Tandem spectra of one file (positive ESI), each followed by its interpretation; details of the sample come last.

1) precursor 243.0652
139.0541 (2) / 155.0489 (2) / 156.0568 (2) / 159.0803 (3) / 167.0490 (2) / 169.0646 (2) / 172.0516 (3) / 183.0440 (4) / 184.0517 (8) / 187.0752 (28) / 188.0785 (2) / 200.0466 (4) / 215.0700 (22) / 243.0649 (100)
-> The ion is C14H11O4+. Estimated probability 1.00. RT 253 s.
Peak formulas, by exact mass: 139.0541 = C11H7+; 155.0489 = C11H7O+; 159.0803 = C11H11O+; 167.0490 = C12H7O+; 169.0646 = C12H9O+; 183.0440 = C12H7O2+; 184.0517 = C12H8O2+•; 187.0752 = C12H11O2+; 200.0466 = C12H8O3+•; 215.0700 = C13H11O3+; 243.0649 = C14H11O4+ (precursor)

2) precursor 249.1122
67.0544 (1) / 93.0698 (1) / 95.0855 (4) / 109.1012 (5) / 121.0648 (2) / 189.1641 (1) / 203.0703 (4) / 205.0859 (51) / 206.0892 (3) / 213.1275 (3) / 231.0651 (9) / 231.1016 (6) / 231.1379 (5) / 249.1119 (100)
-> The ion is C14H17O4+. Estimated probability 0.99. RT 253 s.
Peak formulas, by exact mass: 95.0855 = C7H11+; 109.1012 = C8H13+; 203.0703 = C12H11O3+; 205.0859 = C12H13O3+; 231.1016 = C14H15O3+; 249.1119 = C14H17O4+ (precursor)

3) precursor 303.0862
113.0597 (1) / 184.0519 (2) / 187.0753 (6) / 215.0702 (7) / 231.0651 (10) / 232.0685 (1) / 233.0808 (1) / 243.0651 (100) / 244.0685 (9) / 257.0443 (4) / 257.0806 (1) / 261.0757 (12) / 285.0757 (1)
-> The ion is C16H15O6+. Estimated probability 1.00. RT 254 s.
Peak formulas, by exact mass: 187.0753 = C12H11O2+; 215.0702 = C13H11O3+; 231.0651 = C13H11O4+; 243.0651 = C14H11O4+; 257.0443 = C14H9O5+; 261.0757 = C14H13O5+

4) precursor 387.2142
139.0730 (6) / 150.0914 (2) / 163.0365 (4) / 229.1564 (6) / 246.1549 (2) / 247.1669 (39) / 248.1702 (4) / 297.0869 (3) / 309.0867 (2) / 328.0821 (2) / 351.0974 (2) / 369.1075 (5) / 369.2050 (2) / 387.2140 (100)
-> Ion C21H32NaO5+, likely [M+Na]+ of C21H32O5; structure open. Class: Prenol lipids. Estimated probability 0.90. RT 255 s.
Peak formulas, by exact mass: 139.0730 = C6H12NaO2+; 163.0365 = C7H8NaO3+; 229.1564 = C14H22NaO+; 247.1669 = C14H24NaO2+; 387.2140 = C21H32NaO5+ (precursor)
Structure candidates for C21H32O5 [M+Na]+, most likely first: Tricycloalternarene E, CC(CO)CCCC(C)C1=CCC2(C)OC3=C(CC12O)C(=O)C(O)CC3 0.04; Tricycloalternarene 6a, CC(CCC(O)C(C)(C)O)C1=CCC2(C)OC3=C(CC12)C(=O)CCC3O 0.03; Tricycloalternarene 6b, CC(CCC(O)C(C)(C)O)C1=CCC2(C)OC3=C(CC12)C(=O)C(O)CC3 0.03; something else 0.90

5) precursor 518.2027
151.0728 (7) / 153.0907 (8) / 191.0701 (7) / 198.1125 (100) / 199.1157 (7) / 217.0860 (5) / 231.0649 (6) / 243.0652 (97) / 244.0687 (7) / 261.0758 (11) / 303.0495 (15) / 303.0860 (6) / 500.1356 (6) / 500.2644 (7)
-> No confident match or formula. RT 255 s.

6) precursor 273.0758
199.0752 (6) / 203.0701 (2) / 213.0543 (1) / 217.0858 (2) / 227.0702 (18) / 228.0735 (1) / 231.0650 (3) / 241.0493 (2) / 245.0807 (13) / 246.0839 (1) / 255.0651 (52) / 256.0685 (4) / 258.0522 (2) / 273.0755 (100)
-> The ion is C15H13O5+. Estimated probability 1.00. RT 256 s.
Peak formulas, by exact mass: 199.0752 = C13H11O2+; 217.0858 = C13H13O3+; 227.0702 = C14H11O3+; 231.0650 = C13H11O4+; 245.0807 = C14H13O4+; 255.0651 = C15H11O4+; 273.0755 = C15H13O5+ (precursor)

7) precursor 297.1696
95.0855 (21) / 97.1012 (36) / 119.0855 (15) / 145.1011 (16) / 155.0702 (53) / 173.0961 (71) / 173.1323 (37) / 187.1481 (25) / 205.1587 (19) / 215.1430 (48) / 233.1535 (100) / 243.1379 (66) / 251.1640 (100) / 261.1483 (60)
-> The ion is C16H25O5+. Estimated probability 0.99. RT 256 s.
Peak formulas, by exact mass: 95.0855 = C7H11+; 97.1012 = C7H13+; 119.0855 = C9H11+; 145.1011 = C11H13+; 155.0702 = C8H11O3+; 173.1323 = C13H17+; 187.1481 = C14H19+; 205.1587 = C14H21O+; 215.1430 = C15H19O+; 233.1535 = C15H21O2+; 243.1379 = C16H19O2+; 251.1640 = C15H23O3+; 261.1483 = C16H21O3+

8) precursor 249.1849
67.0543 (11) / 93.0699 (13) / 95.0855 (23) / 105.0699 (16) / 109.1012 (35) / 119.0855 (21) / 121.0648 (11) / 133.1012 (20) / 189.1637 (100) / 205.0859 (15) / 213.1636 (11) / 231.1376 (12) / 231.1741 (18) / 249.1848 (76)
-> The ion is C16H25O2+. Estimated probability 1.00. RT 257 s.
Peak formulas, by exact mass: 67.0543 = C5H7+; 93.0699 = C7H9+; 95.0855 = C7H11+; 105.0699 = C8H9+; 109.1012 = C8H13+; 119.0855 = C9H11+; 121.0648 = C8H9O+; 133.1012 = C10H13+; 189.1637 = C14H21+; 213.1636 = C16H21+; 231.1741 = C16H23O+; 249.1848 = C16H25O2+ (precursor)

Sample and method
Source: Alternaria
Instrument: Q Exactive
Study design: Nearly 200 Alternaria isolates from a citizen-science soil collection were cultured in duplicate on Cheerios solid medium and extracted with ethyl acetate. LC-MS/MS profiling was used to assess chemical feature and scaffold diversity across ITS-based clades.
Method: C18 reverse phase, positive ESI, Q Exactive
Time: 3 weeks
Extract: ethyl acetate
Material: fungal culture extract
Dataset: Chemical and Genetic Fungal Diversity
Keywords: LCMS, ALTERNARIA
MassIVE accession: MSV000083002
